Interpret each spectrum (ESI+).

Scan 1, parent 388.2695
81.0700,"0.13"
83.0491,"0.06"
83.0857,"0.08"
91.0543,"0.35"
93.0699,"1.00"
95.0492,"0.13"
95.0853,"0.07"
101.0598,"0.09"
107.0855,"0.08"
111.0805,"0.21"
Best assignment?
Ion formula C20H38NO6+; adduct and structure open. Confidence 0.91. Observed at 5.1 min.
Peaks: 111.0805 = C7H11O+ | 107.0855 = C8H11+ | 101.0598 = C5H9O2+ | 95.0853 = C7H11+ | 95.0492 = C6H7O+ | 93.0699 = C7H9+ | 91.0543 = C7H7+ | 83.0857 = C6H11+ | 83.0491 = C5H7O+ | 81.0700 = C6H9+

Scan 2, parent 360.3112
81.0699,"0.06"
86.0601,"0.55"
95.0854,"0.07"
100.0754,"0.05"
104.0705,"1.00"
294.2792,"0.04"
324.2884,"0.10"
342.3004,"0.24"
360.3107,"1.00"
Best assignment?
Ion C20H42NO4+, likely [M+H]+ of C20H41NO4; structure open. Confidence 0.86. Observed at 5.1 min.
Peaks: 360.3107 = precursor | 342.3004 = C20H40NO3+ (H2O lost) | 324.2884 = C20H38NO2+ (2 H2O lost) | 294.2792 = C19H36NO+ (CH6O3 lost) | 104.0705 = C4H10NO2+ | 100.0754 = C5H10NO+ | 95.0854 = C7H11+ | 86.0601 = C4H8NO+ | 81.0699 = C6H9+

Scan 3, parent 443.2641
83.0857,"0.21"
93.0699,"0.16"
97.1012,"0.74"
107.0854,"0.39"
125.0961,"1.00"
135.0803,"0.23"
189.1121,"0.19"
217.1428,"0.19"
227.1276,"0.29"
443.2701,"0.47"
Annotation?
Ion formula C23H39O8+; adduct and structure open. Confidence 0.94. Observed at 5.2 min.
Peaks: 227.1276 = C12H19O4+ | 217.1428 = C11H21O4+ | 189.1121 = C9H17O4+ | 107.0854 = C8H11+ | 97.1012 = C7H13+ | 93.0699 = C7H9+ | 83.0857 = C6H11+

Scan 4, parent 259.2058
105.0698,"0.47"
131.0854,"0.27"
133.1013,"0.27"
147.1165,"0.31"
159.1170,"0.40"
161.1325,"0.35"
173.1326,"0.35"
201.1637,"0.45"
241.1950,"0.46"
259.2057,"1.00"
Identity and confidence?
Ion formula C18H27O+; adduct and structure open. Confidence 1.00. Observed at 5.3 min.
Peaks: 259.2057 = precursor | 241.1950 = C18H25+ (H2O lost) | 201.1637 = C15H21+ (C3H6O lost) | 173.1326 = C13H17+ (C5H10O lost) | 161.1325 = C12H17+ (C6H10O lost) | 159.1170 = C12H15+ | 147.1165 = C11H15+ | 133.1013 = C10H13+ | 131.0854 = C10H11+ | 105.0698 = C8H9+

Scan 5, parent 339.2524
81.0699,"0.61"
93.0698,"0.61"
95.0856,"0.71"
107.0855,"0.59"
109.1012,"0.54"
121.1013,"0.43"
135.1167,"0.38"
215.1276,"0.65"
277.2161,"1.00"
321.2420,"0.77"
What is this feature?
Ion C20H35O4+, likely [M+H]+ of C20H34O4; structure open. Confidence 0.91. Observed at 5.3 min.
Peaks: 321.2420 = C20H33O3+ (H2O lost) | 277.2161 = C18H29O2+ (C2H6O2 lost) | 215.1276 = C11H19O4+ | 135.1167 = C10H15+ | 109.1012 = C8H13+ | 107.0855 = C8H11+ | 95.0856 = C7H11+ | 93.0698 = C7H9+ | 81.0699 = C6H9+

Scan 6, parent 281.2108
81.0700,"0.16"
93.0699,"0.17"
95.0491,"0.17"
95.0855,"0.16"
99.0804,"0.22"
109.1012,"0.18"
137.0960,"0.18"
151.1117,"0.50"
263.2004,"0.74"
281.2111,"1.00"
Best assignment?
Level 3: related to the [M+H]+ ion of 8-[3-oxo-2-[(E)-pent-2-enyl]cyclopenten-1-yl]octanoic acid, CCC=CCC1=C(CCCCCCCC(=O)O)CCC1=O, with -C (-12.0000 Da). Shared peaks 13, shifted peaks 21. That gives C17H28O3 ([M+H]+). Treat the relationship as a lead only. Observed at 5.3 min.
Peaks: 281.2111 = precursor | 263.2004 = C17H27O2+ (H2O lost) | 151.1117 = C10H15O+ | 137.0960 = C9H13O+ | 109.1012 = C8H13+ | 95.0855 = C7H11+ | 95.0491 = C6H7O+ | 93.0699 = C7H9+ | 81.0700 = C6H9+

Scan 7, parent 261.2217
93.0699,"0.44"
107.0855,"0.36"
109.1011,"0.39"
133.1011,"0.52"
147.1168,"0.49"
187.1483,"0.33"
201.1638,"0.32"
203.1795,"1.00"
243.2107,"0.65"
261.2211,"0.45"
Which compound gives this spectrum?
Ion formula C18H29O+; adduct and structure open. Confidence 1.00. Observed at 5.5 min.
Peaks: 261.2211 = precursor | 243.2107 = C18H27+ (H2O lost) | 203.1795 = C15H23+ (C3H6O lost) | 201.1638 = C15H21+ (C3H8O lost) | 187.1483 = C14H19+ (C4H10O lost) | 147.1168 = C11H15+ | 133.1011 = C10H13+ | 109.1011 = C8H13+ | 107.0855 = C8H11+ | 93.0699 = C7H9+

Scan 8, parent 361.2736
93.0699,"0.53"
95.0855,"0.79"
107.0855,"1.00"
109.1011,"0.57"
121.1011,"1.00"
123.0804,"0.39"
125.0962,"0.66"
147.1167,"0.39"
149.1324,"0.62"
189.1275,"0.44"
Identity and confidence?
Ion formula C23H37O3+; adduct and structure open. Confidence 0.99. Observed at 5.5 min.
Peaks: 189.1275 = C13H17O+ | 149.1324 = C11H17+ | 147.1167 = C11H15+ | 109.1011 = C8H13+ | 107.0855 = C8H11+ | 95.0855 = C7H11+ | 93.0699 = C7H9+

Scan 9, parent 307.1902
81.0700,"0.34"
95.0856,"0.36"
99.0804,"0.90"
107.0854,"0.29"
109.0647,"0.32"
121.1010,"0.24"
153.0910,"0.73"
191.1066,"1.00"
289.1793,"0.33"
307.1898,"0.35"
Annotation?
Ion formula C18H27O4+; adduct and structure open. Confidence 1.00. Observed at 5.5 min.
Peaks: 307.1898 = precursor | 289.1793 = C18H25O3+ (H2O lost) | 191.1066 = C12H15O2+ | 153.0910 = C9H13O2+ | 109.0647 = C7H9O+ | 107.0854 = C8H11+ | 99.0804 = C6H11O+ | 95.0856 = C7H11+ | 81.0700 = C6H9+

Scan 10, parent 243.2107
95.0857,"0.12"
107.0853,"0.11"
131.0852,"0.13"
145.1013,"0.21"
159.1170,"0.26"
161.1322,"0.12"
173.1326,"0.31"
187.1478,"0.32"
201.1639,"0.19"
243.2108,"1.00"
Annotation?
Ion formula C18H27+; adduct and structure open. Confidence 1.00. Observed at 5.5 min.
Ranked candidates for C18H28O [M+H-H2O]+: 0.04 CCC=CCC=CCC=CC=CC(O)CC=CCC (in silico) | 0.03 CCC=CCC=CC=CC(O)CC=CCC=CCC (in silico) | 0.03 CCC=CCC=CCC=CCC=CC=CC(O)CC (in silico) | 0.90 none of these
Peaks: 243.2108 = precursor | 201.1639 = C15H21+ (C3H6 lost) | 187.1478 = C14H19+ (C4H8 lost) | 173.1326 = C13H17+ (C5H10 lost) | 161.1322 = C12H17+ (C6H10 lost) | 159.1170 = C12H15+ (C6H12 lost) | 145.1013 = C11H13+ (C7H14 lost) | 131.0852 = C10H11+ | 107.0853 = C8H11+ | 95.0857 = C7H11+

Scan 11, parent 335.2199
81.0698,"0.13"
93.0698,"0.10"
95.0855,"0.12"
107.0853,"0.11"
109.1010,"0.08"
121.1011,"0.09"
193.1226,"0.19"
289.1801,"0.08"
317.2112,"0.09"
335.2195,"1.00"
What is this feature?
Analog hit: FA 18:3;O2 | [M+H-H2O]+ | delta +42.0106 | +C2H2O. 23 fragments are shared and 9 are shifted. That gives C20H31O4+. The scaffold is a hypothesis. Observed at 5.6 min.
Peaks: 335.2195 = precursor | 317.2112 = C20H29O3+ (H2O lost) | 193.1226 = C12H17O2+ | 109.1010 = C8H13+ | 107.0853 = C8H11+ | 95.0855 = C7H11+ | 93.0698 = C7H9+ | 81.0698 = C6H9+

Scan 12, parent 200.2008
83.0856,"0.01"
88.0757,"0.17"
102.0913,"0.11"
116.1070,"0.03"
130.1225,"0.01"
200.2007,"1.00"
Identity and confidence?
Ion C12H26NO+, likely [M+H]+ of C12H25NO; structure open. Confidence 0.99. Observed at 5.6 min.
Ranked candidates for C12H25NO [M+H]+: 0.44 Dodecanamide, CCCCCCCCCCCC(N)=O | 0.05 N,N-Dimethyldecanamide, CCCCCCCCCC(=O)N(C)C | 0.51 none of these
Peaks: 200.2007 = precursor | 130.1225 = C7H16NO+ (C5H10 lost) | 116.1070 = C6H14NO+ (C6H12 lost) | 102.0913 = C5H12NO+ (C7H14 lost) | 88.0757 = C4H10NO+ | 83.0856 = C6H11+

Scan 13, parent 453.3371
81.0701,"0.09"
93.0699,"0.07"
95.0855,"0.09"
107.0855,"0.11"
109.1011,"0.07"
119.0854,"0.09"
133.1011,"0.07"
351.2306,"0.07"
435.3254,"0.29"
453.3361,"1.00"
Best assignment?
Ion formula C30H45O3+; adduct and structure open. Confidence 1.00. Observed at 5.6 min.
Peaks: 453.3361 = precursor | 435.3254 = C30H43O2+ (H2O lost) | 351.2306 = C24H31O2+ | 133.1011 = C10H13+ | 119.0854 = C9H11+ | 109.1011 = C8H13+ | 107.0855 = C8H11+ | 95.0855 = C7H11+ | 93.0699 = C7H9+ | 81.0701 = C6H9+

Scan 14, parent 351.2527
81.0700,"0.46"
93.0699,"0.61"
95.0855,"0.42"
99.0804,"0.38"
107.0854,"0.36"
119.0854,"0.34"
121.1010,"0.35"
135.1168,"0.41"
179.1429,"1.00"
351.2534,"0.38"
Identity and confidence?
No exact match. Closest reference: FA 18:3;O ([M+H]+ 295.2268), shifted by +56.0262 (+C3H4O). (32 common, 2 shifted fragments) Ion C21H35O4+, neutral C21H34O4. Treat the relationship as a lead only. Observed at 5.6 min.
Peaks: 351.2534 = precursor | 179.1429 = C12H19O+ | 135.1168 = C10H15+ | 119.0854 = C9H11+ | 107.0854 = C8H11+ | 99.0804 = C6H11O+ | 95.0855 = C7H11+ | 93.0699 = C7H9+ | 81.0700 = C6H9+

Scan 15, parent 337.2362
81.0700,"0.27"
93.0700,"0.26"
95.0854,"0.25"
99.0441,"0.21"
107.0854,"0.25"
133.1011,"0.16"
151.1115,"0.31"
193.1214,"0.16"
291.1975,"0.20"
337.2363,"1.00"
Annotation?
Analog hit: FA 18:3;O2 | [M+H-H2O]+ | delta +44.0262 | +C2H4O. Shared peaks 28, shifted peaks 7. That gives C20H33O4+. The formula is firmer than the structure. Observed at 5.7 min.
Peaks: 337.2363 = precursor | 193.1214 = C12H17O2+ | 151.1115 = C10H15O+ | 133.1011 = C10H13+ | 107.0854 = C8H11+ | 99.0441 = C5H7O2+ | 95.0854 = C7H11+ | 93.0700 = C7H9+ | 81.0700 = C6H9+

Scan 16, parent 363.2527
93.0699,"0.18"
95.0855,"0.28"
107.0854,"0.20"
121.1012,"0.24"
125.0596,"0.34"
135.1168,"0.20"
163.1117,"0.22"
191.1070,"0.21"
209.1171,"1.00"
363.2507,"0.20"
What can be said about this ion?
Ion formula C22H35O4+; adduct and structure open. Confidence 0.99. Observed at 5.7 min.
Peaks: 363.2507 = precursor | 209.1171 = C12H17O3+ | 191.1070 = C12H15O2+ | 163.1117 = C11H15O+ | 135.1168 = C10H15+ | 125.0596 = C7H9O2+ | 107.0854 = C8H11+ | 95.0855 = C7H11+ | 93.0699 = C7H9+

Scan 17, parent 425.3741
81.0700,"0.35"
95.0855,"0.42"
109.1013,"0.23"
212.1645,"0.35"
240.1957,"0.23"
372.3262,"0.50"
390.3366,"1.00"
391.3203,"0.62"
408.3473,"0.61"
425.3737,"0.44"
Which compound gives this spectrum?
Ion C25H49N2O3+; neutral C25H48N2O3, RDBE 3; structure open. Observed at 5.8 min.
Peaks: 425.3737 = precursor | 408.3473 = C25H46NO3+ (NH3 lost) | 390.3366 = C25H44NO2+ (H2O + NH3 lost) | 372.3262 = C25H42NO+ (2 H2O + NH3 lost) | 240.1957 = C14H26NO2+ | 212.1645 = C12H22NO2+ | 109.1013 = C8H13+ | 95.0855 = C7H11+ | 81.0700 = C6H9+

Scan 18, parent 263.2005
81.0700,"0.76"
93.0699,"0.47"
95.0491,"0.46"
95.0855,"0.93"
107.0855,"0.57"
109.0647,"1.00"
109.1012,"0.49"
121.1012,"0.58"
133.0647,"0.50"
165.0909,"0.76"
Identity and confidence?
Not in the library, but it fragments like b-Caryophyllene oxide (C=C1CCC2OC2(C)CCC2C1CC2(C)C) offset by +42.0106 = +C2H2O. 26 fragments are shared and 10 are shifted. So [M+H]+ of C17H26O2. The scaffold is a hypothesis. Observed at 5.8 min.
Peaks: 165.0909 = C10H13O2+ (C7H14 lost) | 133.0647 = C9H9O+ | 109.1012 = C8H13+ | 109.0647 = C7H9O+ | 107.0855 = C8H11+ | 95.0855 = C7H11+ | 95.0491 = C6H7O+ | 93.0699 = C7H9+ | 81.0700 = C6H9+

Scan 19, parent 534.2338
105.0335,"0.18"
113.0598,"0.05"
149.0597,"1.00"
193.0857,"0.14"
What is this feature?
Ion C27H36NO10+, likely [M+NH4]+ of C27H32O10; structure open. Class: Benzene and substituted derivatives. Confidence 0.94. Observed at 5.8 min.
Ranked candidates for C27H32O10 [M+NH4]+: 0.17 O=C(CCCC(=O)OCCOCCOC(=O)c1ccccc1)OCCOCCOC(=O)c1ccccc1 (in silico) | 0.03 CC(CC(=O)OCCOCCOC(=O)c1ccccc1)C(=O)OCCOCCOC(=O)c1ccccc1 (in silico) | 0.80 none of these
Peaks: 193.0857 = C11H13O3+ | 149.0597 = C9H9O2+ | 113.0598 = C6H9O2+ | 105.0335 = C7H5O+

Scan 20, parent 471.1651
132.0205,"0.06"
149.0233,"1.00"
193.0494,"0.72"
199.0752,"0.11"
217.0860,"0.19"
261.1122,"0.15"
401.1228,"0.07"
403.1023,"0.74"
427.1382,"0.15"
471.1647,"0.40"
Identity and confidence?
Best ion formula, uncertain: C25H27O9+. Confidence 0.78. Observed at 5.8 min.
Peaks: 471.1647 = precursor | 427.1382 = C23H23O8+ (C2H4O lost) | 403.1023 = C20H19O9+ (C5H8 lost) | 401.1228 = C21H21O8+ (C4H6O lost) | 261.1122 = C15H17O4+ | 217.0860 = C13H13O3+ | 199.0752 = C13H11O2+ | 193.0494 = C10H9O4+ | 149.0233 = C8H5O3+

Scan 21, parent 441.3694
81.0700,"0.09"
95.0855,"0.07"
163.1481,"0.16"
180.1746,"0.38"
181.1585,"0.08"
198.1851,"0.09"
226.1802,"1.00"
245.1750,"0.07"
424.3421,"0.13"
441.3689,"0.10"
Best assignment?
Formula only (level 4): ion C25H49N2O4+; adduct uncertain. Observed at 5.8 min.
Peaks: 441.3689 = precursor | 424.3421 = C25H46NO4+ (NH3 lost) | 245.1750 = C13H25O4+ | 226.1802 = C13H24NO2+ | 198.1851 = C12H24NO+ | 181.1585 = C12H21O+ | 180.1746 = C12H22N+ | 163.1481 = C12H19+ | 95.0855 = C7H11+ | 81.0700 = C6H9+

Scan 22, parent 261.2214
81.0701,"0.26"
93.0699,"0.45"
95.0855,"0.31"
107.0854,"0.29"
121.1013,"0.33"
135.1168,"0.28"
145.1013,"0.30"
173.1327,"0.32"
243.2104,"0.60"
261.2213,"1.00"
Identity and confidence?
Ion formula C18H29O+; adduct and structure open. Class: Fatty Acyls. Confidence 1.00. Observed at 5.9 min.
Peaks: 261.2213 = precursor | 243.2104 = C18H27+ (H2O lost) | 173.1327 = C13H17+ (C5H12O lost) | 145.1013 = C11H13+ | 135.1168 = C10H15+ | 107.0854 = C8H11+ | 95.0855 = C7H11+ | 93.0699 = C7H9+ | 81.0701 = C6H9+

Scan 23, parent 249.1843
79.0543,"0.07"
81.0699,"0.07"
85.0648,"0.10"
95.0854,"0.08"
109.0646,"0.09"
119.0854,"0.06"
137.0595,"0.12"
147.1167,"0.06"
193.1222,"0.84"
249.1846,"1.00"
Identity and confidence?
Ion C16H25O2+, likely [M+H]+ of C16H24O2; structure open. Confidence 0.92. Observed at 5.9 min.
Ranked candidates for C16H24O2 [M+H]+: 0.36 3',5'-Bis(tert-butyl)-4'-hydroxyacetophenone, CC(=O)c1cc(C(C)(C)C)c(O)c(C(C)(C)C)c1 | 0.64 none of these
Peaks: 249.1846 = precursor | 193.1222 = C12H17O2+ (C4H8 lost) | 147.1167 = C11H15+ | 137.0595 = C8H9O2+ | 119.0854 = C9H11+ | 109.0646 = C7H9O+ | 95.0854 = C7H11+ | 85.0648 = C5H9O+ | 81.0699 = C6H9+ | 79.0543 = C6H7+

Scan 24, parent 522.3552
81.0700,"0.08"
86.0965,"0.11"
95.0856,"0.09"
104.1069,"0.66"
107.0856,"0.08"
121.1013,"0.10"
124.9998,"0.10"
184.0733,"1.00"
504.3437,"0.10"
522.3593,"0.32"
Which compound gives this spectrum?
Fragments are those of a lysophosphatidylcholine. Mass fits LPC 18:1, C26H52NO7P, as [M+H]+. The chain is known only by its carbons and double bonds. Observed at 6.0 min.
Peaks: 522.3593 = precursor | 504.3437 = C26H51NO6P+ (H2O lost) | 184.0733 = C5H15NO4P+ | 124.9998 = C2H6O4P+ | 107.0856 = C8H11+ | 104.1069 = C5H14NO+ | 95.0856 = C7H11+ | 86.0965 = C5H12N+ | 81.0700 = C6H9+

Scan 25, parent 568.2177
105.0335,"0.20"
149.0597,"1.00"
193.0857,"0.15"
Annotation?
Ion C30H34NO10+, likely [M+NH4]+ of C30H30O10; structure open. Confidence 0.99. Observed at 6.0 min.
Ranked candidates for C30H30O10 [M+NH4]+: 0.19 O=C(OCCOCCOC(=O)c1ccccc1C(=O)OCCOCCOC(=O)c1ccccc1)c1ccccc1 (in silico) | 0.81 none of these
Peaks: 193.0857 = C11H13O3+ | 149.0597 = C9H9O2+ | 105.0335 = C7H5O+

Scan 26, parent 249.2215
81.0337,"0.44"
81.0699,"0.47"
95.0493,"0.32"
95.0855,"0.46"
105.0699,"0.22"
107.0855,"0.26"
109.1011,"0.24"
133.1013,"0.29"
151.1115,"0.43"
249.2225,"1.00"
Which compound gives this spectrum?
Ion formula C17H29O+; adduct and structure open. Confidence 0.98. Observed at 6.1 min.
Peaks: 249.2225 = precursor | 151.1115 = C10H15O+ (C7H14 lost) | 133.1013 = C10H13+ | 109.1011 = C8H13+ | 107.0855 = C8H11+ | 105.0699 = C8H9+ | 95.0855 = C7H11+ | 95.0493 = C6H7O+ | 81.0699 = C6H9+ | 81.0337 = C5H5O+

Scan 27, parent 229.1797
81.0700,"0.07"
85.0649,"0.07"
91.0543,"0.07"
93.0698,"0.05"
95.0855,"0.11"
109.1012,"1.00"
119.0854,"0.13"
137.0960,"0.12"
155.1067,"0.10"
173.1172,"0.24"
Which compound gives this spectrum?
Ion C13H25O3+, likely [M+H]+ of C13H24O3; structure open. Class: Fatty Acyls. Confidence 0.93. Observed at 6.2 min.
Ranked candidates for C13H24O3 [M+H]+: 0.15 butyl 9-oxononanoate, CCCCOC(=O)CCCCCCCC=O | 0.05 butyl 8-oxononanoate, CCCCOC(=O)CCCCCCC(C)=O | 0.80 none of these
Peaks: 173.1172 = C9H17O3+ (C4H8 lost) | 155.1067 = C9H15O2+ (C4H10O lost) | 119.0854 = C9H11+ | 109.1012 = C8H13+ | 95.0855 = C7H11+ | 93.0698 = C7H9+ | 91.0543 = C7H7+ | 85.0649 = C5H9O+ | 81.0700 = C6H9+

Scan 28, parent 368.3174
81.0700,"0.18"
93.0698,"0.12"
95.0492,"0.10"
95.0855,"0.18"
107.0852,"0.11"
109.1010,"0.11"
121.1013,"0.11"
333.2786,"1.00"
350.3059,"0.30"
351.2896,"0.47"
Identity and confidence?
Ion formula C22H42NO3+; adduct and structure open. Confidence 1.00. Observed at 6.2 min.
Peaks: 351.2896 = C22H39O3+ (NH3 lost) | 350.3059 = C22H40NO2+ (H2O lost) | 333.2786 = C22H37O2+ (H2O + NH3 lost) | 109.1010 = C8H13+ | 107.0852 = C8H11+ | 95.0855 = C7H11+ | 95.0492 = C6H7O+ | 93.0698 = C7H9+ | 81.0700 = C6H9+

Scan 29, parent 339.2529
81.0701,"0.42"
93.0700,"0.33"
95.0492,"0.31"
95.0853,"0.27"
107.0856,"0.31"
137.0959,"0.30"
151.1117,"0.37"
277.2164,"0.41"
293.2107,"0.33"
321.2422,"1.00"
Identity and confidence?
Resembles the [M+H]+ spectrum of FA 18:3;O (m/z 295.2268); the precursor differs by +C2H4O. (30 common, 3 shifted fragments) Ion C20H35O4+, neutral C20H34O4. The link is tentative. Observed at 6.2 min.
Peaks: 321.2422 = C20H33O3+ (H2O lost) | 277.2164 = C18H29O2+ (C2H6O2 lost) | 151.1117 = C10H15O+ | 137.0959 = C9H13O+ | 107.0856 = C8H11+ | 95.0853 = C7H11+ | 95.0492 = C6H7O+ | 93.0700 = C7H9+ | 81.0701 = C6H9+

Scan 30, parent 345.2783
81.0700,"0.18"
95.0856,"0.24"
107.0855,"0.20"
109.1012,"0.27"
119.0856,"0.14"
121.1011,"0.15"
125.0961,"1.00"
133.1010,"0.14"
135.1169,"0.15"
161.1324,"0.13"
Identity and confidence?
Ion formula C23H37O2+; adduct and structure open. Confidence 0.99. Observed at 6.3 min.
Ranked candidates for C23H36O2 [M+H]+: 0.13 2,6,10,14-tetramethyl-18-oxononadeca-2,6,10,14-tetraenal, CC(=O)CCC=C(C)CCC=C(C)CCC=C(C)CCC=C(C)C=O | 0.87 none of these
Peaks: 161.1324 = C12H17+ | 135.1169 = C10H15+ | 133.1010 = C10H13+ | 119.0856 = C9H11+ | 109.1012 = C8H13+ | 107.0855 = C8H11+ | 95.0856 = C7H11+ | 81.0700 = C6H9+

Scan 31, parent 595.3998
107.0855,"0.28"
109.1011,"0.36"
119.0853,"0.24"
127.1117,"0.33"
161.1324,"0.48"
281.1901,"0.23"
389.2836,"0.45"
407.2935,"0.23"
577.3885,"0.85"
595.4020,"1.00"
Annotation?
Best ion formula, uncertain: C37H55O6+. Another ion of the same compound would help confirm this. Confidence 0.86. Observed at 6.3 min.
Peaks: 595.4020 = precursor | 577.3885 = C37H53O5+ (H2O lost) | 407.2935 = C28H39O2+ | 389.2836 = C28H37O+ | 281.1901 = C20H25O+ | 161.1324 = C12H17+ | 127.1117 = C8H15O+ | 119.0853 = C9H11+ | 109.1011 = C8H13+ | 107.0855 = C8H11+

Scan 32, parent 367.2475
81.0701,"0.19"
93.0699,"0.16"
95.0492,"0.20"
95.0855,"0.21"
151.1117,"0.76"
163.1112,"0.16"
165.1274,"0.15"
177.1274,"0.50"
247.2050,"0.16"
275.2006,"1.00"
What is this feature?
Ion C21H35O5+, likely [M+H]+ of C21H34O5; structure open. Confidence 0.88. Observed at 6.3 min.
Peaks: 275.2006 = C18H27O2+ (C3H8O3 lost) | 247.2050 = C17H27O+ | 177.1274 = C12H17O+ | 165.1274 = C11H17O+ | 163.1112 = C11H15O+ | 151.1117 = C10H15O+ | 95.0855 = C7H11+ | 95.0492 = C6H7O+ | 93.0699 = C7H9+ | 81.0701 = C6H9+

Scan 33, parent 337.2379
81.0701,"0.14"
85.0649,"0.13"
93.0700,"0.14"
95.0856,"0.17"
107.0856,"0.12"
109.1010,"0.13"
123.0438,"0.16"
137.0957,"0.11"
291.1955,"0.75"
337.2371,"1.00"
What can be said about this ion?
Ion formula C20H33O4+; adduct and structure open. Confidence 1.00. Observed at 6.4 min.
Peaks: 337.2371 = precursor | 291.1955 = C18H27O3+ (C2H6O lost) | 137.0957 = C9H13O+ | 123.0438 = C7H7O2+ | 109.1010 = C8H13+ | 107.0856 = C8H11+ | 95.0856 = C7H11+ | 93.0700 = C7H9+ | 85.0649 = C5H9O+ | 81.0701 = C6H9+

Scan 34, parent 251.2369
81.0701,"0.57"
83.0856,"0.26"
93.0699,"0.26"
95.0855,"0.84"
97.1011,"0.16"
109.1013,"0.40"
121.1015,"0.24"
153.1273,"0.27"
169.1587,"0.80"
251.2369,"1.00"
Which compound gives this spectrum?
Ion formula C17H31O+; adduct and structure open. Confidence 0.99. Observed at 6.4 min.
Peaks: 251.2369 = precursor | 169.1587 = C11H21O+ (C6H10 lost) | 153.1273 = C10H17O+ (C7H14 lost) | 109.1013 = C8H13+ | 97.1011 = C7H13+ | 95.0855 = C7H11+ | 93.0699 = C7H9+ | 83.0856 = C6H11+ | 81.0701 = C6H9+

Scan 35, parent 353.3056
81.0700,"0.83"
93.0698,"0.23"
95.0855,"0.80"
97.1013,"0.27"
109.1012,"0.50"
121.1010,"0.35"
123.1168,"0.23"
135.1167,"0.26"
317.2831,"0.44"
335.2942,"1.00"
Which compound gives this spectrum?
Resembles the [M+H]+ spectrum of FA 20:2 (m/z 309.2788); the precursor differs by +C2H4O. 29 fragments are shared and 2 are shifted. Likely C22H40O3, observed as [M+H]+. Treat the relationship as a lead only. Observed at 6.4 min.
Peaks: 335.2942 = C22H39O2+ (H2O lost) | 317.2831 = C22H37O+ (2 H2O lost) | 135.1167 = C10H15+ | 123.1168 = C9H15+ | 109.1012 = C8H13+ | 97.1013 = C7H13+ | 95.0855 = C7H11+ | 93.0698 = C7H9+ | 81.0700 = C6H9+

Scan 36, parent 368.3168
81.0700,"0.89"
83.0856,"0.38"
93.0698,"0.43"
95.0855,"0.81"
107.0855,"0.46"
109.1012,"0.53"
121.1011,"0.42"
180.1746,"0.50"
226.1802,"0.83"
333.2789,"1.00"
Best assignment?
Ion C22H42NO3+, likely [M+H]+ of C22H41NO3; structure open. Confidence 0.74. Observed at 6.6 min.
Peaks: 333.2789 = C22H37O2+ (H2O + NH3 lost) | 226.1802 = C13H24NO2+ | 180.1746 = C12H22N+ | 109.1012 = C8H13+ | 107.0855 = C8H11+ | 95.0855 = C7H11+ | 93.0698 = C7H9+ | 83.0856 = C6H11+ | 81.0700 = C6H9+

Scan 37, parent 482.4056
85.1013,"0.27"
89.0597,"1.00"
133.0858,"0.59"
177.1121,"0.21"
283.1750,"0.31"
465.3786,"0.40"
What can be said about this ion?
Ion C25H56NO7+, likely [M+NH4]+ of C25H52O7; structure open. Class: Organooxygen compounds. Confidence 0.98. Observed at 6.7 min.
Ranked candidates for C25H52O7 [M+NH4]+: 0.30 CCCCCCCCCCCCCOCCOCCOCCOCCOCCOCCO | 0.09 CC(C)CCCCCCCCCCOCCOCCOCCOCCOCCOCCO | 0.61 none of these
Peaks: 465.3786 = C25H53O7+ (NH3 lost) | 283.1750 = C12H27O7+ | 85.1013 = C6H13+

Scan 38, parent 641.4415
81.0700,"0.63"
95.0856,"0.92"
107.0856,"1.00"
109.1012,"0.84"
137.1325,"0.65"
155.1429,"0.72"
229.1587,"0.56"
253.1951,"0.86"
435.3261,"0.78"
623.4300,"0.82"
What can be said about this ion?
Ion formula C39H61O7+; adduct and structure open. Confidence 0.95. Observed at 6.7 min.
Peaks: 623.4300 = C39H59O6+ (H2O lost) | 435.3261 = C30H43O2+ | 253.1951 = C19H25+ | 229.1587 = C16H21O+ | 155.1429 = C10H19O+ | 137.1325 = C10H17+ | 109.1012 = C8H13+ | 107.0856 = C8H11+ | 95.0856 = C7H11+ | 81.0700 = C6H9+

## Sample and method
Study organism: Homo sapiens
MS platform: Q Exactive
Setting: house
Material: surface swab
Extract: ethanol
Title: Homechem LCMS data
Keywords: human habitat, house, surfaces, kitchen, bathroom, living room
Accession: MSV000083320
